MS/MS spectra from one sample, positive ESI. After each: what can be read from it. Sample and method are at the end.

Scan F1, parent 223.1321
93.070;70.3 C7H9+
107.085;49.5 C8H11+
121.065;47.8 C8H9O+
163.112;52.6 C11H15O+ (loss of C2H4O2)
165.055;67.0 C9H9O3+ (loss of C4H10)
165.091;48.6 C10H13O2+ (loss of C3H6O)
177.127;53.0 C12H17O+ (loss of CH2O2)
196.097;61.1
205.123;45.5 C13H17O2+ (loss of H2O)
223.132;100.0 precursor
Annotation: Ion formula C13H19O3+; adduct and structure open. Retention 387 s.

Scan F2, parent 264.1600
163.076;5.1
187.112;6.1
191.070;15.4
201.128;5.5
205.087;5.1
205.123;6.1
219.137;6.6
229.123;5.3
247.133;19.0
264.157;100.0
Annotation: No annotation. Retention 388 s.

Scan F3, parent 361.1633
81.070;23.1 C6H9+
93.070;10.4 C7H9+
99.080;12.2 C6H11O+
107.086;13.0 C8H11+
109.065;15.0 C7H9O+
141.091;27.3 C8H13O2+
297.148;13.1 C19H21O3+ (loss of CH2O2 + H2O)
315.159;17.9 C19H23O4+ (loss of CH2O2)
343.155;16.7 C20H23O5+ (loss of H2O)
361.163;100.0 precursor
Annotation: Ion formula C20H25O6+; adduct and structure open. Retention 389 s.

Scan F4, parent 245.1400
83.049;20.4 C5H7O+
95.086;9.0 C7H11+
101.060;52.3 C5H9O2+
111.044;100.0 C6H7O2+
129.055;48.7 C6H9O3+
147.065;11.0 C6H11O4+ (loss of C6H10O)
169.086;11.8 C9H13O3+ (loss of C3H8O2)
187.097;92.4 C9H15O4+ (loss of C3H6O)
188.100;15.1
245.138;36.2 precursor
Annotation: Ion formula C12H21O5+; adduct and structure open. Retention 390 s.

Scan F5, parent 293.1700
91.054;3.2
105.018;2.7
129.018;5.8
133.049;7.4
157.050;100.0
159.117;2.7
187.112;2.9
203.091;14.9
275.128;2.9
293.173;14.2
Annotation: No confident match or formula. Retention 391 s.

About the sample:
Source given for the study: environmental samples
Mass spectrometer: Q Exactive
Preparation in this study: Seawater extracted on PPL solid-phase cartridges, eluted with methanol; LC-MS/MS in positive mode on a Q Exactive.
This injection: material: seawater dissolved organic matter; extract: PPL solid-phase extraction; method: positive mode
Data set: Marine DOM Hawaii K-Bay Survey
Repository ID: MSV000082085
